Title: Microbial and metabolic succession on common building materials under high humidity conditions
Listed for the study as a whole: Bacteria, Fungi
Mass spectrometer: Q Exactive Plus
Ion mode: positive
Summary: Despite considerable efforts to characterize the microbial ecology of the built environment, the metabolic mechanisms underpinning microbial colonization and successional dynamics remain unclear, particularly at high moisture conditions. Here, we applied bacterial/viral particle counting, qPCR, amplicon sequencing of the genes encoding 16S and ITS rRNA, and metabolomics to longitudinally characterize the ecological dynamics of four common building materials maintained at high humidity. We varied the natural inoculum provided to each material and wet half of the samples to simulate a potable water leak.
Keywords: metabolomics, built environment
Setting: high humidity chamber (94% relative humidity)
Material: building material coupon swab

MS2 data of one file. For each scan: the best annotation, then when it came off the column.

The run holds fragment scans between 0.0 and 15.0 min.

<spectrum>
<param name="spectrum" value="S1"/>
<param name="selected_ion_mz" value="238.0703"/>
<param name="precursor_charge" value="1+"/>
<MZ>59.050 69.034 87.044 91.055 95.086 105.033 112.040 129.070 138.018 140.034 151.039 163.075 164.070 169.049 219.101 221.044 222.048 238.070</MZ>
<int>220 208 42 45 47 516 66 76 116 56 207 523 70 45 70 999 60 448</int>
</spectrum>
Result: Tentative composition C11H12NO5+. (p = 0.76). Retention time: 7.7 min.
Assigned peaks: 238.070 = C11H12NO5+ precursor; 221.044 = C11H9O5+ (loss of NH3); 169.049 = C8H9O4+ (loss of C3H3NO); 164.070 = C9H10NO2+ (loss of C2H2O3); 163.075 = C10H11O2+ (loss of CHNO3); 151.039 = C8H7O3+ (loss of C3H5NO2); 140.034 = C6H6NO3+ (loss of C5H6O2); 138.018 = C6H4NO3+; 129.070 = C10H9+; 112.040 = C5H6NO2+; 105.033 = C7H5O+; 91.055 = C7H7+; 87.044 = C4H7O2+; 69.034 = C4H5O+; 59.050 = C3H7O+

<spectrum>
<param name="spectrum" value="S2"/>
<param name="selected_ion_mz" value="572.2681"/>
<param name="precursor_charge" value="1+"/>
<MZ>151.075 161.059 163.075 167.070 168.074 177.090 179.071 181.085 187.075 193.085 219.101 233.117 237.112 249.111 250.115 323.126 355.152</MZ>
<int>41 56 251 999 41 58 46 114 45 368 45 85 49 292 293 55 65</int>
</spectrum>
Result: C27H42NO12+; most likely C27H38O12 as [M+NH4]+. No structure assigned. (p = 0.99). Retention time: 7.7 min.
Chance of each structure for C27H38O12 [M+NH4]+: Ssioriside, COc1cc(CC(CO)C(COC2OCC(O)C(O)C2O)Cc2cc(OC)c(O)c(OC)c2)cc(OC)c1O (0.44); something else (0.56)
Assigned peaks: 249.111 = C14H17O4+; 237.112 = C13H17O4+; 233.117 = C14H17O3+; 219.101 = C13H15O3+; 193.085 = C11H13O3+; 187.075 = C12H11O2+; 181.085 = C10H13O3+; 179.071 = C10H11O3+; 177.090 = C11H13O2+; 167.070 = C9H11O3+; 163.075 = C10H11O2+; 161.059 = C10H9O2+; 151.075 = C9H11O2+

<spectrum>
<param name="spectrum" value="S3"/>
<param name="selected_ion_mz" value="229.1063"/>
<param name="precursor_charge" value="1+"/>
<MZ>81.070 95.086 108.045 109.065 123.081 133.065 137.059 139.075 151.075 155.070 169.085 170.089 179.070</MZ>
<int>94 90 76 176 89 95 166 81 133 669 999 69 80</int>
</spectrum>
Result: C11H17O5+; most likely C11H16O5 as [M+H]+. No structure assigned. (p = 0.97). Retention time: 7.3 min.
Assigned peaks: 179.070 = C10H11O3+ (loss of CH6O2); 169.085 = C9H13O3+ (loss of C2H4O2); 155.070 = C8H11O3+ (loss of C3H6O2); 151.075 = C9H11O2+ (loss of C2H6O3); 139.075 = C8H11O2+ (loss of C3H6O3); 137.059 = C8H9O2+ (loss of C3H8O3); 133.065 = C9H9O+ (loss of C2H8O4); 123.081 = C8H11O+; 109.065 = C7H9O+; 95.086 = C7H11+; 81.070 = C6H9+

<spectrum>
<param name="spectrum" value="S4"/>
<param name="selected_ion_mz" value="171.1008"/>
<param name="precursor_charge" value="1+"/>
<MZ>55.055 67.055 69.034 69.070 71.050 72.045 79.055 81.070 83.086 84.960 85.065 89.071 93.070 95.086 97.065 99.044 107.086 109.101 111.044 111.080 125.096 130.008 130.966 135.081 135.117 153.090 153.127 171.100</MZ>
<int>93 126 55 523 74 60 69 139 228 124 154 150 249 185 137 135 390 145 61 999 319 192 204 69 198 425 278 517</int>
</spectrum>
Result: Level 3: related to the [M+H]+ ion of 6-[(2Z)-pent-2-en-1-yl]oxan-2-one, CCC=CCC1CCCC(=O)O1, with +O -CH2 (+1.9793 Da). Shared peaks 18, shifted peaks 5. That gives C9H14O3 ([M+H]+). Treat the relationship as a lead only. Retention time: 6.7 min.
Assigned peaks: 171.100 = C9H15O3+ precursor; 153.090 = C9H13O2+ (loss of H2O); 135.081 = C9H11O+ (loss of 2 H2O); 125.096 = C8H13O+ (loss of CH2O2); 111.080 = C7H11O+ (loss of C2H4O2); 111.044 = C6H7O2+ (loss of C3H8O); 109.101 = C8H13+ (loss of CH2O3); 107.086 = C8H11+ (loss of CH2O2 + H2O); 99.044 = C5H7O2+ (loss of C4H8O); 97.065 = C6H9O+ (loss of C3H6O2); 95.086 = C7H11+ (loss of C2H4O3); 93.070 = C7H9+ (loss of C2H6O3); 85.065 = C5H9O+ (loss of C4H6O2); 83.086 = C6H11+ (loss of C3H4O3); 81.070 = C6H9+ (loss of C3H6O3); 79.055 = C6H7+ (loss of C3H8O3); 71.050 = C4H7O+; 69.070 = C5H9+; 69.034 = C4H5O+; 67.055 = C5H7+; 55.055 = C4H7+

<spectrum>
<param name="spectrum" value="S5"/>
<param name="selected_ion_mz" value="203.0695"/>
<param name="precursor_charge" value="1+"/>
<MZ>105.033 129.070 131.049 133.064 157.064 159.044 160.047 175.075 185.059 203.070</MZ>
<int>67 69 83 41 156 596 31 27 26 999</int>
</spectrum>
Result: Ion formula C12H11O3+; adduct and structure open. (p = 1.00). Retention time: 7.8 min.
Assigned peaks: 203.070 = C12H11O3+ precursor; 185.059 = C12H9O2+ (loss of H2O); 175.075 = C11H11O2+ (loss of CO); 159.044 = C10H7O2+ (loss of C2H4O); 157.064 = C11H9O+ (loss of CH2O2); 133.064 = C9H9O+ (loss of C3H2O2); 131.049 = C9H7O+ (loss of C3H4O2); 129.070 = C10H9+ (loss of C2H2O3); 105.033 = C7H5O+ (loss of C5H6O2)

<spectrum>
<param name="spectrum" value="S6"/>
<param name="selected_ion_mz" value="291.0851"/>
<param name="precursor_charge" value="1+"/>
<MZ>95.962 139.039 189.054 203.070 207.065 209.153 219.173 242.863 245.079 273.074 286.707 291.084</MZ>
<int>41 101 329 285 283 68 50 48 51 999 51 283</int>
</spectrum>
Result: C15H15O6+; most likely C15H14O6 as [M+H]+. No structure assigned. (p = 0.96). Retention time: 7.7 min.
Assigned peaks: 291.084 = C15H15O6+ precursor; 273.074 = C15H13O5+ (loss of H2O); 245.079 = C14H13O4+ (loss of CH2O2); 207.065 = C11H11O4+ (loss of C4H4O2); 203.070 = C12H11O3+ (loss of C3H4O3); 189.054 = C11H9O3+; 139.039 = C7H7O3+

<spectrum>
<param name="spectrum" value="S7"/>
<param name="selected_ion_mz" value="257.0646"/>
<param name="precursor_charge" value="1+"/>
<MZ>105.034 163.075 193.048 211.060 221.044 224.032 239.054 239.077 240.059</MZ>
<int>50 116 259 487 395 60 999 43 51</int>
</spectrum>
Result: C11H13O7+; most likely C11H12O7 as [M+H]+. No structure assigned. (p = 0.92). Retention time: 7.5 min.
Assigned peaks: 239.054 = C11H11O6+ (loss of H2O); 221.044 = C11H9O5+ (loss of 2 H2O); 211.060 = C10H11O5+ (loss of CH2O2); 193.048 = C10H9O4+ (loss of CH2O2 + H2O); 105.034 = C7H5O+

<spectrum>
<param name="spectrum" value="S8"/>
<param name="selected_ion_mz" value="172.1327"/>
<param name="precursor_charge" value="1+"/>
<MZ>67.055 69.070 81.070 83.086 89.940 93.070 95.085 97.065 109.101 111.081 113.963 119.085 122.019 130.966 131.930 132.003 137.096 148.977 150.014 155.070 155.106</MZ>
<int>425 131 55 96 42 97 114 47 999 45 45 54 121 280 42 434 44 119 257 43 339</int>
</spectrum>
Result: Ion formula C9H18NO2+; adduct and structure open. (p = 0.99). Retention time: 7.6 min.
Assigned peaks: 155.106 = C9H15O2+ (loss of NH3); 137.096 = C9H13O+ (loss of H2O + NH3); 119.085 = C9H11+ (loss of 2 H2O + NH3); 111.081 = C7H11O+ (loss of C2H7NO); 109.101 = C8H13+ (loss of CH5NO2); 97.065 = C6H9O+ (loss of C3H9NO); 95.085 = C7H11+ (loss of C2H7NO2); 93.070 = C7H9+ (loss of C2H9NO2); 83.086 = C6H11+ (loss of C3H7NO2); 81.070 = C6H9+ (loss of C3H9NO2); 69.070 = C5H9+; 67.055 = C5H7+

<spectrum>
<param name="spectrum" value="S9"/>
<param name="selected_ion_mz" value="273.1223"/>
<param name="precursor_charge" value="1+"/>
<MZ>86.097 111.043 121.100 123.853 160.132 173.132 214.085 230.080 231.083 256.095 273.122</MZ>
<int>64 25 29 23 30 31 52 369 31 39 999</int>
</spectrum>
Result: Ion formula C15H17N2O3+; adduct and structure open. (p = 0.96). Retention time: 7.7 min.
Assigned peaks: 273.122 = C15H17N2O3+ precursor; 256.095 = C15H14NO3+ (loss of NH3); 230.080 = C13H12NO3+ (loss of C2H5N); 214.085 = C13H12NO2+ (loss of C2H5NO); 173.132 = C13H17+ (loss of C2N2O3); 121.100 = C9H13+; 111.043 = C6H7O2+; 86.097 = C5H12N+

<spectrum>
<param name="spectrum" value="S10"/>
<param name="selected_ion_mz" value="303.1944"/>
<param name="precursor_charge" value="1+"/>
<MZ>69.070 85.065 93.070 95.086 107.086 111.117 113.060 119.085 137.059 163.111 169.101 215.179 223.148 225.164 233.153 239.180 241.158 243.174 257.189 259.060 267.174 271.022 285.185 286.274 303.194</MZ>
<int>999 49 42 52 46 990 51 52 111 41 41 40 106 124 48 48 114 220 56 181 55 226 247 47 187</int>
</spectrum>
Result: Ion formula C19H27O3+; adduct and structure open. (p = 1.00). Retention time: 7.8 min.
Assigned peaks: 303.194 = C19H27O3+ precursor; 285.185 = C19H25O2+ (loss of H2O); 267.174 = C19H23O+ (loss of 2 H2O); 257.189 = C18H25O+ (loss of CH2O2); 243.174 = C17H23O+ (loss of C2H4O2); 241.158 = C17H21O+ (loss of C2H6O2); 239.180 = C18H23+ (loss of CH2O2 + H2O); 233.153 = C15H21O2+ (loss of C4H6O); 225.164 = C17H21+ (loss of C2H6O3); 223.148 = C17H19+ (loss of C2H8O3); 215.179 = C16H23+ (loss of C3H4O3); 169.101 = C13H13+; 163.111 = C11H15O+; 137.059 = C8H9O2+; 119.085 = C9H11+; 113.060 = C6H9O2+; 111.117 = C8H15+; 107.086 = C8H11+; 95.086 = C7H11+; 93.070 = C7H9+; 85.065 = C5H9O+; 69.070 = C5H9+

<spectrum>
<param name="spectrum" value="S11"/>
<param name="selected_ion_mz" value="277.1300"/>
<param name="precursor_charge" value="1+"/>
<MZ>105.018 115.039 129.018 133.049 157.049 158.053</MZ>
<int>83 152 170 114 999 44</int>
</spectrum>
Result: Ion formula C13H22KN2O2+; adduct and structure open. Another ion of the same compound would help confirm this. (p = 0.93). Retention time: 3.8 min.

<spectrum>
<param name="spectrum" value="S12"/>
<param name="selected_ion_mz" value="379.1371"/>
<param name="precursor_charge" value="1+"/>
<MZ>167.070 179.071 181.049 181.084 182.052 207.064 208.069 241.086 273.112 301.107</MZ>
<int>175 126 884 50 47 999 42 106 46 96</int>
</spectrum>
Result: C19H23O8+; most likely C19H22O8 as [M+H]+. No structure assigned. (p = 0.94). Retention time: 7.8 min.
Chance of each structure for C19H22O8 [M+H]+: COc1cc(C(=O)C(CO)c2cc(OC)c(O)c(OC)c2)cc(OC)c1O (0.18); COc1cc(C(=O)C(CO)Oc2c(OC)cccc2OC)cc(OC)c1O (0.07); something else (0.75)
Assigned peaks: 301.107 = C17H17O5+ (loss of C2H6O3); 273.112 = C16H17O4+; 241.086 = C15H13O3+; 207.064 = C11H11O4+; 181.049 = C9H9O4+; 179.071 = C10H11O3+; 167.070 = C9H11O3+

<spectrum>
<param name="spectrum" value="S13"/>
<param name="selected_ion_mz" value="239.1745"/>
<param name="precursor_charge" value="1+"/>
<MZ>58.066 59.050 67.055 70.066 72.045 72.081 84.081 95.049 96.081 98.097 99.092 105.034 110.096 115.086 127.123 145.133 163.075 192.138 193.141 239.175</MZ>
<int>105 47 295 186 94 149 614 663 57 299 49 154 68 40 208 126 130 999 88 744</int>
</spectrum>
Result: Ion formula C13H23N2O2+; adduct and structure open. (p = 0.99). Retention time: 3.3 min.
Assigned peaks: 239.175 = C13H23N2O2+ precursor; 192.138 = C12H18NO+ (loss of CH5NO); 145.133 = C7H17N2O+ (loss of C6H6O); 127.123 = C7H15N2+; 115.086 = C5H11N2O+; 110.096 = C7H12N+; 105.034 = C7H5O+; 99.092 = C5H11N2+; 98.097 = C6H12N+; 96.081 = C6H10N+; 95.049 = C6H7O+; 84.081 = C5H10N+; 72.081 = C4H10N+; 72.045 = C3H6NO+; 70.066 = C4H8N+; 67.055 = C5H7+; 59.050 = C3H7O+; 58.066 = C3H8N+

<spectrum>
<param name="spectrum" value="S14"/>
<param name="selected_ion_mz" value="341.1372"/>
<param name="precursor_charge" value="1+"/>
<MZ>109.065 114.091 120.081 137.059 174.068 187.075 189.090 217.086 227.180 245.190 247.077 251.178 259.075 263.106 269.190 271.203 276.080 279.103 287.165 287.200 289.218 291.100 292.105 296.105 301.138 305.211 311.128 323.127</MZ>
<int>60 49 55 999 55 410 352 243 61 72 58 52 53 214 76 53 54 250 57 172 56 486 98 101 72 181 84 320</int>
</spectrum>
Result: Ion formula C20H21O5+; adduct and structure open. (p = 1.00). Retention time: 7.8 min.
Assigned peaks: 323.127 = C20H19O4+ (loss of H2O); 311.128 = C19H19O4+ (loss of CH2O); 296.105 = C18H16O4+•; 291.100 = C19H15O3+ (loss of CH6O2); 263.106 = C18H15O2+ (loss of C2H6O3); 259.075 = C18H11O2+ (loss of C2H10O3); 217.086 = C13H13O3+; 189.090 = C12H13O2+; 187.075 = C12H11O2+; 137.059 = C8H9O2+; 109.065 = C7H9O+

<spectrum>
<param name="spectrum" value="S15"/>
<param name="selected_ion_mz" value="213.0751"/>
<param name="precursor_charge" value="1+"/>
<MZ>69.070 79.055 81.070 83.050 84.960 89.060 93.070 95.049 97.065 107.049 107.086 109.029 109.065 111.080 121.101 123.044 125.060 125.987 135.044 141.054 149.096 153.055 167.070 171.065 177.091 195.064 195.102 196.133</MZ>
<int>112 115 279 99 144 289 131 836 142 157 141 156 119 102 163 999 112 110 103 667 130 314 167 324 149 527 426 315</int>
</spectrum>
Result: C10H13O5+; most likely C10H12O5 as [M+H]+. No structure assigned. (p = 0.75). Retention time: 7.8 min.
Assigned peaks: 195.064 = C10H11O4+ (loss of H2O); 171.065 = C8H11O4+ (loss of C2H2O); 167.070 = C9H11O3+ (loss of CH2O2); 153.055 = C8H9O3+ (loss of C2H4O2); 141.054 = C7H9O3+ (loss of C3H4O2); 135.044 = C8H7O2+ (loss of C2H6O3); 125.060 = C7H9O2+ (loss of C3H4O3); 123.044 = C7H7O2+ (loss of C3H6O3); 111.080 = C7H11O+; 109.065 = C7H9O+; 109.029 = C6H5O2+; 107.086 = C8H11+; 107.049 = C7H7O+; 97.065 = C6H9O+; 95.049 = C6H7O+; 93.070 = C7H9+; 89.060 = C4H9O2+; 83.050 = C5H7O+; 81.070 = C6H9+; 79.055 = C6H7+; 69.070 = C5H9+

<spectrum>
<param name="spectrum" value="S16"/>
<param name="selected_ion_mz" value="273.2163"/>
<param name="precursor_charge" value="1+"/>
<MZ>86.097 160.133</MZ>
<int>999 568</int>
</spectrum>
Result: C14H29N2O3+; most likely C14H28N2O3 as [M+H]+. No structure assigned. (p = 0.98). Retention time: 7.6 min.
Assigned peaks: 160.133 = C8H18NO2+; 86.097 = C5H12N+

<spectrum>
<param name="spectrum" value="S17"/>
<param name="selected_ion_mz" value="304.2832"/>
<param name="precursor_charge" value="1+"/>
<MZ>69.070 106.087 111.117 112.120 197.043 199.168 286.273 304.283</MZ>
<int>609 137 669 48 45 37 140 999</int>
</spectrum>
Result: Ion formula C17H38NO3+; adduct and structure open. (p = 1.00). Retention time: 7.7 min.
Assigned peaks: 304.283 = C17H38NO3+ precursor; 286.273 = C17H36NO2+ (loss of H2O); 111.117 = C8H15+; 69.070 = C5H9+

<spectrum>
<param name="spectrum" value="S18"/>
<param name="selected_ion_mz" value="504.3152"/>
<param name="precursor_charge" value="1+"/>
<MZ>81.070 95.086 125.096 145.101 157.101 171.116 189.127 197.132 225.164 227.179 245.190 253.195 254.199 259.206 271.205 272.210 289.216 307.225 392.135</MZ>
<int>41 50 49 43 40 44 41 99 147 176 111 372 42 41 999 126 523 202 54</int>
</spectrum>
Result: C25H46NO9+; most likely C25H42O9 as [M+NH4]+. No structure assigned. (p = 0.98). Retention time: 7.9 min.
Assigned peaks: 307.225 = C19H31O3+; 271.205 = C19H27O+; 259.206 = C18H27O+; 253.195 = C19H25+; 245.190 = C17H25O+; 227.179 = C17H23+; 225.164 = C17H21+; 197.132 = C15H17+; 189.127 = C13H17O+; 171.116 = C13H15+; 157.101 = C12H13+; 145.101 = C11H13+; 125.096 = C8H13O+; 95.086 = C7H11+; 81.070 = C6H9+
